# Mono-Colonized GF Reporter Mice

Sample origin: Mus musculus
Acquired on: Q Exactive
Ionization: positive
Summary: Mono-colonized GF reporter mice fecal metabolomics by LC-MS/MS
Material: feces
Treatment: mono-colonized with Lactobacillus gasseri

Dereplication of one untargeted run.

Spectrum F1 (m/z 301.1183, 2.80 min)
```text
- 64.892 (6.3)
- 74.097 (8.1)
- 77.008 (6.0)
- 86.097 (8.4)
- 89.060 (22.3)
- 130.973 (7.1)
- 133.078 (7.2)
- 147.044 (7.7) [C9H7O2+]
- 220.751 (7.2)
- 227.118 (15.4) [C14H15N2O+ (loss of C2H2O3)]
- 241.098 (7.6) [C14H13N2O2+ (loss of C2H4O2)]
- 243.114 (10.3) [C14H15N2O2+ (loss of C2H2O2)]
- 255.113 (100.0) [C15H15N2O2+ (loss of CH2O2)]
- 256.116 (19.6)
- 296.212 (7.0)
- 301.119 (8.4) [precursor]
```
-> Likely formula C16H16N2O4 ([M+H]+, ion C16H17N2O4+). Estimated probability 0.85.

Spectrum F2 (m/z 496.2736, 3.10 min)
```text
- 91.890 (9.1)
- 95.086 (16.4) [C7H11+]
- 105.070 (9.2) [C8H9+]
- 107.086 (8.8) [C8H11+]
- 119.086 (7.3) [C9H11+]
- 126.022 (100.0) [C2H8NO3S+]
- 135.117 (7.8) [C10H15+]
- 145.102 (9.2) [C11H13+]
- 147.118 (8.4) [C11H15+]
- 159.117 (16.7) [C12H15+]
- 161.132 (10.7) [C12H17+]
- 165.091 (40.2) [C10H13O2+]
- 185.134 (7.5) [C14H17+]
- 253.196 (14.4) [C19H25+]
- 307.243 (12.0) [C23H31+]
- 317.227 (7.5) [C24H29+]
- 321.038 (35.1)
- 335.238 (16.4) [C24H31O+]
```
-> The ion is C26H42NO6S+. Likely class: Steroids and steroid derivatives. Possibly formed in the source. Estimated probability 0.99.

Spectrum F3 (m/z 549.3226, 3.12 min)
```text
- 81.070 (5.2) [C6H9+]
- 95.086 (5.2) [C7H11+]
- 108.011 (5.1) [C2H6NO2S+]
- 126.022 (100.0) [C2H8NO3S+]
- 133.102 (5.3) [C10H13+]
- 147.117 (6.7) [C11H15+]
- 159.117 (14.1) [C12H15+]
- 161.133 (11.7) [C12H17+]
- 173.133 (4.9) [C13H17+]
- 185.133 (4.5) [C14H17+]
- 199.149 (5.1) [C15H19+]
- 224.059 (6.2) [C7H14NO5S+]
- 253.195 (6.9)
- 307.243 (7.2)
- 335.237 (8.8)
- 478.262 (10.1)
- 496.273 (13.6)
- 497.276 (6.5)
```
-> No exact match. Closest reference: taurohyocholic acid, CC(CCC(=O)NCCS(=O)(=O)O)C1CCC2C3C(O)C(O)C4CC(O)CCC4(C)C3CCC12C ([M+NH4]+ 533.3255), shifted by +15.9949 (+O). 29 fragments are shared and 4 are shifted. Formula C26H45NO8S, [M+NH4]+. Likely change: an extra oxygen (hydroxylated or oxidized form). The link is tentative.

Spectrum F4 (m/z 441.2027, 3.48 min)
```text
- 91.888 (3.7)
- 91.891 (3.3)
- 145.029 (21.7) [C9H5O2+]
- 177.055 (100.0) [C10H9O3+]
- 178.058 (8.3)
- 248.128 (4.6) [C14H18NO3+]
- 265.155 (26.8) [C14H21N2O3+]
- 266.158 (3.5)
- 353.248 (4.0)
- 371.259 (3.1)
```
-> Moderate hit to Diferuloyl putrescine, COc1cc(C=CC(=O)NCCCCNC(=O)C=Cc2ccc(O)c(OC)c2)ccc1O; C24H28N2O6 as [M+H]+. The formula is firmer than the structure. Class: Benzenoids / Phenols.

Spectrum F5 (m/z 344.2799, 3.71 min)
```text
- 67.055 (9.3) [C5H7+]
- 69.070 (17.8) [C5H9+]
- 80.050 (12.0) [C5H6N+]
- 81.070 (14.5) [C6H9+]
- 82.065 (71.3) [C5H8N+]
- 83.086 (19.5) [C6H11+]
- 91.054 (12.8) [C7H7+]
- 91.888 (9.4)
- 93.070 (15.3) [C7H9+]
- 94.065 (15.0) [C6H8N+]
- 97.101 (24.0) [C7H13+]
- 107.086 (11.7) [C8H11+]
- 109.102 (9.4) [C8H13+]
- 110.060 (10.5) [C6H8NO+]
- 112.076 (10.9) [C6H10NO+]
- 290.247 (10.3) [C19H32NO+ (loss of 3 H2O)]
- 308.259 (100.0) [C19H34NO2+ (loss of 2 H2O)]
- 309.262 (23.4)
```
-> The ion is C19H38NO4+. Estimated probability 0.99.
